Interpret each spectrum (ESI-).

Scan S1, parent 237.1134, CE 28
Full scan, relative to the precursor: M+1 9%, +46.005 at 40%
20-100%: 83.0501 [C5H7O-]	123.0460 [C7H7O2-]	193.0873 [C11H13O3- (C2H4O lost)]	219.1029 [C13H15O3- (H2O lost)]	237.1134 [C13H17O4- precursor]
5-20%: 57.0348 [C3H5O-]	85.0296 [C4H5O2-]	109.0298 [C6H5O2-]	111.0456 [C6H7O2-]	137.0608 [C8H9O2-]	193.1234 [C12H17O2- (CO2 lost)]	193.1606	195.1023 [C11H15O3- (C2H2O lost)]	217.2499
Result: Composition C13H17O4-; not identified further. tR 6 s.

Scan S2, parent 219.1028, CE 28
20-100%: 69.0337 [C4H5O-]	149.0611 [C9H9O2- (C4H6O lost)]	150.0326 [C8H6O3-•]	219.1035 [C13H15O3- precursor]
5-20%: 71.0131 [C3H3O2-]	85.0661 [C5H9O-]	95.0142 [C5H3O2-]	95.0499 [C6H7O-]	108.0224 [C6H4O2-•]	130.1483	175.0768 [C11H11O2- (C2H4O lost)]	177.0924 [C11H13O2- (C2H2O lost)]	191.1083 [C12H15O2- (CO lost)]
Result: Composition C13H15O3-; not identified further. tR 6 s.

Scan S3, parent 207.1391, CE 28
20-100%: 163.1133 [C11H15O- (C2H4O lost)]	179.1084 [C11H15O2- (C2H4 lost)]	189.0924	207.1390 [C13H19O2- precursor]
5-20%: 69.0337 [C4H5O-]	93.0349 [C6H5O-]	109.0298 [C6H5O2- (C7H14 lost)]	121.0297 [C7H5O2- (C6H14 lost)]	135.0453 [C8H7O2- (C5H12 lost)]	139.0405	161.0973 [C11H13O- (C2H6O lost)]	163.0775 [C10H11O2- (C3H8 lost)]	165.0931 [C10H13O2- (C3H6 lost)]	189.1286 [C13H17O- (H2O lost)]
Result: Likely formula C13H20O2 ([M-H]-, ion C13H19O2-). tR 8 s.

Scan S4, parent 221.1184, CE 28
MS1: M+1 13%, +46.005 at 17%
20-100%: 69.0338 [C4H5O-]	152.0482 [C8H8O3-•]	177.0925 [C11H13O2- (C2H4O lost)]	221.1187 [C13H17O3- precursor]
5-20%: 71.0495 [C4H7O-]	108.0220 [C6H4O2-•]	110.0375 [C6H6O2-•]	123.0458 [C7H7O2- (C6H10O lost)]	134.0379	165.0925 [C10H13O2- (C3H4O lost)]	177.1289 [C12H17O- (CO2 lost)]	179.1083 [C11H15O2- (C2H2O lost)]	193.1233 [C12H17O2- (CO lost)]	203.1078 [C13H15O2- (H2O lost)]
Result: Composition C13H17O3-; not identified further. tR 10 s.

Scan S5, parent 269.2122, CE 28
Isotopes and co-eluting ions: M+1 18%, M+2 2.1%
20-100%: 269.2120 [C16H29O3- precursor]
5-20%: 225.2227 [C15H29O- (CO2 lost)]
0-5%: 57.0349 [C3H5O-]	59.0141 [C2H3O2-]	79.1040	83.0499 [C5H7O-]	83.9725	97.0664 [C6H9O-]	121.0652 [C8H9O-]	137.0283	251.1655	251.2015 [C16H27O2- (H2O lost)]
Result: Composition C16H29O3-; not identified further. tR 10 s.

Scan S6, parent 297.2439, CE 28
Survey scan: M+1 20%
20-100%: 297.2443 [C18H33O3- precursor]
0-5%: 59.0138 [C2H3O2-]	84.8869	97.1265	171.1031 [C9H15O3-]	214.8335	279.2000	279.2334 [C18H31O2- (H2O lost)]	295.2331
Result: Composition C18H33O3-; not identified further. tR 10 s.

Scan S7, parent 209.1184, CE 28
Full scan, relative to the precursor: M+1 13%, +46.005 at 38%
20-100%: 209.1184 [C12H17O3- precursor]
5-20%: 71.0132 [C3H3O2-]	83.0498 [C5H7O-]	97.0299 [C5H5O2-]	111.0454 [C6H7O2- (C6H10O lost)]	139.0403 [C7H7O3- (C5H10 lost)]	139.1124 [C9H15O- (C3H2O2 lost)]	141.0020	147.1181 [C11H15- (CH2O3 lost)]	165.0926 [C10H13O2- (C2H4O lost)]	165.1287 [C11H17O- (CO2 lost)]	167.1080 [C10H15O2- (C2H2O lost)]	181.1237 [C11H17O2- (CO lost)]	191.1075 [C12H15O2- (H2O lost)]
Result: Composition C12H17O3-; not identified further. tR 10 s.

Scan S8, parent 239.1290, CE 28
20-100%: 57.0348 [C3H5O-]	59.0141 [C2H3O2-]	85.0294 [C4H5O2-]	111.0456 [C6H7O2-]	139.0405 [C7H7O3-]	141.0923 [C8H13O2- (C5H6O2 lost)]	151.1138 [C10H15O- (C3H4O3 lost)]	153.0927 [C9H13O2- (C4H6O2 lost)]	195.1031 [C11H15O3- (C2H4O lost)]	195.1391 [C12H19O2- (CO2 lost)]	216.7904	239.1291 [C13H19O4- precursor]
5-20%: 71.0132 [C3H3O2-]	177.1297 [C12H17O- (CH2O3 lost)]
Result: Composition C13H19O4-; not identified further. tR 11 s.

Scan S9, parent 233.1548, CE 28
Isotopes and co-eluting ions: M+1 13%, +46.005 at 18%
20-100%: 233.1547 [C15H21O2- precursor]
5-20%: 57.0348 [C3H5O-]	59.0140 [C2H3O2-]	69.0337 [C4H5O-]	85.0293 [C4H5O2-]	121.0292 [C7H5O2-]	135.1182 [C10H15- (C5H6O2 lost)]	141.0918 [C8H13O2- (C7H8 lost)]	189.1291 [C13H17O- (C2H4O lost)]	189.1656 [C14H21- (CO2 lost)]	214.9958	215.0169	215.1453 [C15H19O- (H2O lost)]
Result: Likely formula C15H22O2 ([M-H]-, ion C15H21O2-). tR 11 s.

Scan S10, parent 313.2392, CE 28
20-100%: 75.0083 [C2H3O3-]	313.2395 [C18H33O4- precursor]
5-20%: 57.0348 [C3H5O-]	59.0141 [C2H3O2-]	87.0091 [C3H3O3-]	171.1034 [C9H15O3-]	217.1712	255.2342 [C16H31O2- (C2H2O2 lost)]	295.2287 [C18H31O3- (H2O lost)]	300.9716
0-5%: 97.0658 [C6H9O-]	141.9054	199.9561	221.1332
Result: Composition C18H33O4-; not identified further. tR 11 s.

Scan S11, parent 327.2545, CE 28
20-100%: 281.2492 [C18H33O2- (CH2O2 lost)]	283.2440
5-20%: 59.0140 [C2H3O2-]	282.2523
0-5%: 57.0347	97.0665	130.9932	171.1028	198.1024	229.1977	291.1964	300.9589	309.2085
Result: Composition C19H35O4-; not identified further. Class: Fatty Acyls. tR 13 s.

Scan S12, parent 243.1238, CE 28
20-100%: 59.0141 [C2H3O2-]	69.0337 [C4H5O-]	71.0132 [C3H3O2-]	83.0504 [C5H7O-]	85.0294 [C4H5O2-]	87.0086 [C3H3O3-]	95.0506 [C6H7O-]	97.0661 [C6H9O-]	127.0402 [C6H7O3-]	134.0380	199.1345 [C11H19O3- (CO2 lost)]	215.9576	225.1127 [C12H17O4- (H2O lost)]	243.1227 [C12H19O5- precursor]
Result: Composition C12H19O5-; not identified further. tR 13 s.

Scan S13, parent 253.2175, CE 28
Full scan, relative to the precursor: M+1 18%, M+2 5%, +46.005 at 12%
20-100%: 253.2176 [C16H29O2- precursor]
0-5%: 57.0348 [C3H5O-]	59.0141 [C2H3O2-]	85.0296 [C4H5O2-]	87.0088	97.0300 [C5H5O2-]	109.0662 [C7H9O-]	137.0613	139.0764 [C8H11O2-]	151.0762	209.1191	209.1545 [C13H21O2- (C3H8 lost)]	209.1914 [C14H25O- (C2H4O lost)]	235.1342
Result: Composition C16H29O2-; not identified further. tR 14 s.

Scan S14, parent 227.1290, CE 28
20-100%: 209.1187 [C12H17O3- (H2O lost)]	227.1295 [C12H19O4- precursor]
5-20%: 57.0347 [C3H5O-]	59.0141 [C2H3O2-]	71.0131 [C3H3O2-]	83.0501 [C5H7O-]	85.0295 [C4H5O2-]	87.0087 [C3H3O3-]	97.0660 [C6H9O-]	165.1285 [C11H17O- (CH2O3 lost)]	183.1028 [C10H15O3- (C2H4O lost)]	183.1391 [C11H19O2- (CO2 lost)]	195.1025 [C11H15O3- (CH4O lost)]	199.1344 [C11H19O3- (CO lost)]
Result: Composition C12H19O4-; not identified further. tR 14 s.

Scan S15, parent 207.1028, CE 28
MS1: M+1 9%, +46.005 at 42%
20-100%: 163.1129 [C11H15O- (CO2 lost)]	179.1081 [C11H15O2- (CO lost)]	207.1031 [C12H15O3- precursor]
5-20%: 69.0337	93.0349 [C6H5O-]	97.0295 [C5H5O2-]	109.0301 [C6H5O2- (C6H10O lost)]	109.0663 [C7H9O- (C5H6O2 lost)]	121.0297 [C7H5O2- (C5H10O lost)]	139.0404 [C7H7O3- (C5H8 lost)]	161.0976 [C11H13O- (CH2O2 lost)]	163.0772 [C10H11O2- (C2H4O lost)]	189.0919 [C12H13O2- (H2O lost)]	189.1293
Result: Composition C12H15O3-; not identified further. tR 15 s.

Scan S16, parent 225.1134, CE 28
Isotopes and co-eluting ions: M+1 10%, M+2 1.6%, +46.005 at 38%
20-100%: 57.0348 [C3H5O-]	59.0142 [C2H3O2-]	71.0132 [C3H3O2-]	81.0344 [C5H5O-]	87.0088 [C3H3O3-]	137.0977 [C9H13O- (C3H4O3 lost)]	141.0024	163.1135 [C11H15O- (CH2O3 lost)]	181.1240 [C11H17O2- (CO2 lost)]	207.1039 [C12H15O3- (H2O lost)]	225.1136 [C12H17O4- precursor]
5-20%: 69.0338 [C4H5O-]	111.0457 [C6H7O2-]	181.0877 [C10H13O3- (C2H4O lost)]
Result: Composition C12H17O4-; not identified further. tR 15 s.

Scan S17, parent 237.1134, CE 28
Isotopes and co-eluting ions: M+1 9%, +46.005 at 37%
20-100%: 83.0501 [C5H7O-]	85.0293 [C4H5O2-]	111.0453 [C6H7O2-]	123.0452 [C7H7O2-]	175.1125 [C12H15O- (CH2O3 lost)]	193.0871 [C11H13O3- (C2H4O lost)]	193.1232 [C12H17O2- (CO2 lost)]	219.1027 [C13H15O3- (H2O lost)]	237.1127 [C13H17O4- precursor]
5-20%: 57.0348 [C3H5O-]	59.0139 [C2H3O2-]	71.0129	149.0976 [C10H13O- (C3H4O3 lost)]	209.1183 [C12H17O3- (CO lost)]
Result: Composition C13H17O4-; not identified further. tR 15 s.

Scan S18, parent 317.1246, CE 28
20-100%: 59.0141 [C2H3O2-]	61.9880	113.0613 [C6H9O2-]	183.1026 [C10H15O3-]	271.1178
Result: Composition C14H21O8-; not identified further. tR 17 s.

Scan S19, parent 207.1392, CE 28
20-100%: 163.1133 [C11H15O- (C2H4O lost)]	179.1084 [C11H15O2- (C2H4 lost)]	207.1389 [C13H19O2- precursor]
5-20%: 69.0338 [C4H5O-]	93.0350 [C6H5O-]	109.0662 [C7H9O- (C6H10O lost)]	111.0453 [C6H7O2- (C7H12 lost)]	135.0458 [C8H7O2- (C5H12 lost)]	137.0976 [C9H13O- (C4H6O lost)]	139.0405	163.0773 [C10H11O2- (C3H8 lost)]	165.1293 [C11H17O- (C2H2O lost)]	189.0927	189.1290 [C13H17O- (H2O lost)]
Result: Likely formula C13H20O2 ([M-H]-, ion C13H19O2-). tR 17 s.

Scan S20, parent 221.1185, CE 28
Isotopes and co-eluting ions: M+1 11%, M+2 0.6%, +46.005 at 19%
20-100%: 69.0337 [C4H5O-]	152.0482 [C8H8O3-•]	177.0923 [C11H13O2- (C2H4O lost)]	221.1186 [C13H17O3- precursor]
5-20%: 71.0495 [C4H7O-]	108.0218 [C6H4O2-•]	110.0377 [C6H6O2-•]	123.0456 [C7H7O2- (C6H10O lost)]	134.0379	165.0922 [C10H13O2- (C3H4O lost)]	177.1289 [C12H17O- (CO2 lost)]	179.1080 [C11H15O2- (C2H2O lost)]	193.1237 [C12H17O2- (CO lost)]	203.1080 [C13H15O2- (H2O lost)]
Result: Composition C13H17O3-; not identified further. tR 18 s.

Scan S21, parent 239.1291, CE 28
20-100%: 85.0295 [C4H5O2-]	111.0456 [C6H7O2-]	195.1029 [C11H15O3- (C2H4O lost)]	195.1394 [C12H19O2- (CO2 lost)]	221.1191 [C13H17O3- (H2O lost)]	239.1291 [C13H19O4- precursor]
5-20%: 57.0349 [C3H5O-]	59.0143 [C2H3O2-]	71.0132 [C3H3O2-]	139.0402 [C7H7O3-]	141.0928 [C8H13O2- (C5H6O2 lost)]	151.1131 [C10H15O- (C3H4O3 lost)]	153.0917 [C9H13O2- (C4H6O2 lost)]	177.0920 [C11H13O2- (C2H6O2 lost)]
Result: Composition C13H19O4-; not identified further. tR 19 s.

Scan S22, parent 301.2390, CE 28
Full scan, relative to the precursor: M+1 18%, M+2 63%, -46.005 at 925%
20-100%: 255.2333 [C16H31O2- (CH2O2 lost)]
5-20%: 265.1819
0-5%: 57.0347	59.0140	87.0086	215.1579	221.1905	256.2358
Result: Composition C17H33O4-; not identified further. tR 20 s.

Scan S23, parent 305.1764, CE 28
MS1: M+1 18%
20-100%: 121.0298 [C7H5O2-]	155.1443 [C10H19O-]	305.1768 [C18H25O4- precursor]
5-20%: 134.0377 [C8H6O2-•]	147.0091	153.1283 [C10H17O-]	233.1911	261.1867
0-5%: 57.0347	71.0133	87.0093	135.0453 [C8H7O2-]	216.7884	244.1702
Result: Formula C18H26O4, ion [M-H]-. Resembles Decyl hydrogen phthalate (CCCCCCCCCCOC(=O)c1ccccc1C(=O)O) but not peak for peak; possibly an isomer. Chain isomers are possible. tR 20 s.

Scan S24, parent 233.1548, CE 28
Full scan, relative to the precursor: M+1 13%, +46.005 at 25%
20-100%: 141.0924 [C8H13O2- (C7H8 lost)]	233.1542 [C15H21O2- precursor]
5-20%: 57.0347 [C3H5O-]	59.0140 [C2H3O2-]	69.0336	81.0342 [C5H5O-]	83.0500 [C5H7O-]	97.0294 [C5H5O2-]	123.0457 [C7H7O2-]	135.1178 [C10H15- (C5H6O2 lost)]	189.1285 [C13H17O- (C2H4O lost)]	189.1649 [C14H21- (CO2 lost)]	215.1439 [C15H19O- (H2O lost)]	216.0491
Result: Composition C15H21O2-; not identified further. tR 20 s.

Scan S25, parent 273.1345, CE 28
20-100%: 57.0348 [C3H5O-]	59.0142 [C2H3O2-]	71.0132 [C3H3O2-]	83.0501 [C5H7O-]	85.0294 [C4H5O2-]	87.0089 [C3H3O3-]	99.0455 [C5H7O2-]	113.0607 [C6H9O2-]	115.8651	214.9622	227.2013	229.1955	237.1488	273.1364 [C13H21O6- precursor]
Result: Composition C13H21O6-; not identified further. tR 21 s.

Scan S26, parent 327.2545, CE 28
20-100%: 281.2489 [C18H33O2- (CH2O2 lost)]
5-20%: 59.0142 [C2H3O2-]	282.2514	283.2437
0-5%: 57.0348	59.9106	171.1015	192.9902	291.1972	309.2070	309.2444
Result: Composition C19H35O4-; not identified further. tR 21 s.

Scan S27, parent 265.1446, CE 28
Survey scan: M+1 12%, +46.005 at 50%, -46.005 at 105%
20-100%: 247.1343 [C15H19O3- (H2O lost)]	265.1439 [C15H21O4- precursor]
5-20%: 59.0141 [C2H3O2-]	71.0131 [C3H3O2-]	81.0340 [C5H5O-]	85.0295 [C4H5O2-]	97.0293 [C5H5O2-]	111.0454 [C6H7O2-]	123.0449 [C7H7O2-]	137.0607 [C8H9O2-]	203.1439 [C14H19O- (CH2O3 lost)]	221.1186 [C13H17O3- (C2H4O lost)]	221.1556 [C14H21O2- (CO2 lost)]	221.1917
Result: Composition C15H21O4-; not identified further. tR 23 s.

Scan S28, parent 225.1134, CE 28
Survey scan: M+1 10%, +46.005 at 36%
20-100%: 57.0348 [C3H5O-]	71.0130 [C3H3O2-]	81.0344 [C5H5O-]	141.0016	163.1128 [C11H15O- (CH2O3 lost)]	181.1238 [C11H17O2- (CO2 lost)]	207.1031 [C12H15O3- (H2O lost)]	225.1133 [C12H17O4- precursor]
5-20%: 59.0140 [C2H3O2-]	69.0337	85.0295 [C4H5O2-]	87.0090 [C3H3O3-]	137.0975 [C9H13O- (C3H4O3 lost)]	156.0129
Result: Composition C12H17O4-; not identified further. tR 24 s.

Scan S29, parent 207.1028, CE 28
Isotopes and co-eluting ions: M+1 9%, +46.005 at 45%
20-100%: 163.1131 [C11H15O- (CO2 lost)]	207.1033 [C12H15O3- precursor]
5-20%: 69.0338 [C4H5O-]	93.0349 [C6H5O-]	95.0505 [C6H7O-]	109.0662 [C7H9O- (C5H6O2 lost)]	121.0299 [C7H5O2- (C5H10O lost)]	149.0611 [C9H9O2- (C3H6O lost)]	161.0979 [C11H13O- (CH2O2 lost)]	163.0774 [C10H11O2- (C2H4O lost)]	165.1286	179.1080 [C11H15O2- (CO lost)]	189.0932 [C12H13O2- (H2O lost)]	189.1282
Result: Composition C12H15O3-; not identified further. tR 24 s.

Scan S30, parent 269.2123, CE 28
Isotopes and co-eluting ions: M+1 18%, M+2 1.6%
20-100%: 269.2120 [C16H29O3- precursor]
5-20%: 225.2229 [C15H29O- (CO2 lost)]
0-5%: 57.0347 [C3H5O-]	59.0143 [C2H3O2-]	71.0132 [C3H3O2-]	71.0496 [C4H7O-]	83.0500 [C5H7O-]	87.0087 [C3H3O3-]	179.1087	197.1912 [C13H25O- (C3H4O2 lost)]	209.1161	225.1864 [C14H25O2- (C2H4O lost)]	251.1662	251.2008
Result: Composition C16H29O3-; not identified further. tR 27 s.

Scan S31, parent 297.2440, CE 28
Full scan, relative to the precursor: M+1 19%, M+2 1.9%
20-100%: 297.2445 [C18H33O3- precursor]
0-5%: 57.0348 [C3H5O-]	59.0141 [C2H3O2-]	71.0133 [C3H3O2-]	73.0287 [C3H5O2-]	85.0295 [C4H5O2-]	87.0087 [C3H3O3-]	97.0663 [C6H9O-]	111.0461 [C6H7O2-]	171.1032 [C9H15O3-]	208.9845	253.2536 [C17H33O- (CO2 lost)]	279.1983	279.2331 [C18H31O2- (H2O lost)]
Result: Composition C18H33O3-; not identified further. Class: Fatty Acyls. tR 27 s.

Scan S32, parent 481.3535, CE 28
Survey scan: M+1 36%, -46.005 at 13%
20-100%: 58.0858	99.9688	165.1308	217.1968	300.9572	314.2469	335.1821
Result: No confident match or formula. tR 28 s.

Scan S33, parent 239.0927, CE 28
20-100%: 57.0348 [C3H5O-]	71.0131 [C3H3O2-]	85.0294 [C4H5O2-]	111.0453 [C6H7O2-]	123.0455 [C7H7O2-]	141.0925 [C8H13O2- (C4H2O3 lost)]	151.1129 [C10H15O- (C2O4 lost)]	153.0925 [C9H13O2- (C3H2O3 lost)]	177.0919 [C11H13O2- (CH2O3 lost)]	177.1289	195.1035 [C11H15O3- (CO2 lost)]	195.1398	221.1188	239.0929 [C12H15O5- precursor]
Result: Likely formula C12H16O5 ([M-H]-, ion C12H15O5-). tR 29 s.

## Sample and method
Species: Mus musculus
Instrument: Thermo Q Exactive HF hybrid Orbitrap
Material: liver
Medium: standard chow diet
Title: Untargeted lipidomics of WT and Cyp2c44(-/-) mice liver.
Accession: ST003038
